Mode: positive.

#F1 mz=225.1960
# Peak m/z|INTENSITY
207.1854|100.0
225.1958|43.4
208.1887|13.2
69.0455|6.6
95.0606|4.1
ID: C13H25N2O+; most likely C13H24N2O as [M+H]+. No structure assigned. tR 1.1 min.
Candidates for C13H24N2O [M+H]+, with the chance of each: 1-(1H-imidazol-2-yl)decan-1-ol, CCCCCCCCCC(O)c1ncc[nH]1, p=0.36; 1-(1H-imidazol-2-yl)decan-2-ol, CCCCCCCCC(O)Cc1ncc[nH]1, p=0.12; CCCCCCCCCC(O)c1cnc[nH]1 (in silico), p=0.04; not listed, p=0.48
Assigned peaks: 69.0455 = C3H5N2+; 95.0606 = C5H7N2+; 207.1854 = C13H23N2+; 225.1958 = precursor

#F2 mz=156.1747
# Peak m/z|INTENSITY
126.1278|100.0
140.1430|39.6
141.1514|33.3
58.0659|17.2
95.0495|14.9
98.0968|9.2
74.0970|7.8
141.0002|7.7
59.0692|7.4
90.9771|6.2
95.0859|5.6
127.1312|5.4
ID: Composition C10H22N+; not identified further. tR 1.1 min.
Assigned peaks: 58.0659 = C3H8N+; 74.0970 = C4H12N+; 98.0968 = C6H12N+; 126.1278 = C8H16N+; 140.1430 = C9H18N+

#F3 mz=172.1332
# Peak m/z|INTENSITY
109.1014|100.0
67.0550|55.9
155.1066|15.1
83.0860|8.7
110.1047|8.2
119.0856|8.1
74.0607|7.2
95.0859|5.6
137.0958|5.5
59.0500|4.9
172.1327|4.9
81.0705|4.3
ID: Composition C9H18NO2+; not identified further. tR 1.1 min.
Assigned peaks: 59.0500 = C3H7O+; 67.0550 = C5H7+; 81.0705 = C6H9+; 83.0860 = C6H11+; 95.0859 = C7H11+; 109.1014 = C8H13+; 119.0856 = C9H11+; 137.0958 = C9H13O+; 155.1066 = C9H15O2+; 172.1327 = precursor

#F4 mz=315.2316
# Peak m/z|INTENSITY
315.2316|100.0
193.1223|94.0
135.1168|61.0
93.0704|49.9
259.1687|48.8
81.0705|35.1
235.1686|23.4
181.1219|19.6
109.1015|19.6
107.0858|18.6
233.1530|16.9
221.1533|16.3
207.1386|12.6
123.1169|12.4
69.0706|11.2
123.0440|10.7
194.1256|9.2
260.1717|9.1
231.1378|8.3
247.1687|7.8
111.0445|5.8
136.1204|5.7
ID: C21H31O2+; most likely C21H30O2 as [M+H]+. No structure assigned. tR 1.1 min.
Candidates for C21H30O2 [M+H]+, with the chance of each: delta9-Tetrahydrocannabinol, CCCCCc1cc(O)c2c(c1)OC(C)(C)C1CCC(C)=CC21, p=0.21; Cannabidiol, C=C(C)C1CCC(C)=CC1c1c(O)cc(CCCCC)cc1O, p=0.19; Isotetrahydrocannabinol, C=C(C)C1CCC2(C)CC1c1c(O)cc(CCCCC)cc1O2, p=0.04; C=C(C)C1CCC=C(C)C1c1c(O)cc(CCCCC)cc1O, p=0.04; CC=CC1CCC(C)=CC1c1c(O)cc(CCCCC)cc1O, p=0.04; not listed, p=0.48
Assigned peaks: 69.0706 = C5H9+; 81.0705 = C6H9+; 93.0704 = C7H9+; 107.0858 = C8H11+; 109.1015 = C8H13+; 111.0445 = C6H7O2+; 123.0440 = C7H7O2+; 123.1169 = C9H15+; 135.1168 = C10H15+; 181.1219 = C11H17O2+; 193.1223 = C12H17O2+; 207.1386 = C13H19O2+; 221.1533 = C14H21O2+; 231.1378 = C15H19O2+; 233.1530 = C15H21O2+; 235.1686 = C15H23O2+; 247.1687 = C16H23O2+; 259.1687 = C17H23O2+; 315.2316 = precursor

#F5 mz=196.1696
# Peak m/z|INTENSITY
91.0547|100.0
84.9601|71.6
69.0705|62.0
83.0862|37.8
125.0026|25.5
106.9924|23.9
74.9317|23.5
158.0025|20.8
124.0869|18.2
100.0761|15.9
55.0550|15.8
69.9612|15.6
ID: Composition C12H22NO+; not identified further. tR 1.2 min.
Candidates for C12H18O [M+NH4]+, with the chance of each: 6-Phenyl-1-hexanol, OCCCCCCc1ccccc1, p=0.18; not listed, p=0.82
Assigned peaks: 55.0550 = C4H7+; 69.0705 = C5H9+; 83.0862 = C6H11+; 91.0547 = C7H7+; 100.0761 = C5H10NO+

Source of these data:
Organism listed for the study: Water
Study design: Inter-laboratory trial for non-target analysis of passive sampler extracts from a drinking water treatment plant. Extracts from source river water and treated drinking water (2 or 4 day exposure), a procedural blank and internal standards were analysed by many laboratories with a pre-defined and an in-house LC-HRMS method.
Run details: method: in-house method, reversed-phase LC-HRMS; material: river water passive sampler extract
Tags: Network
Accession: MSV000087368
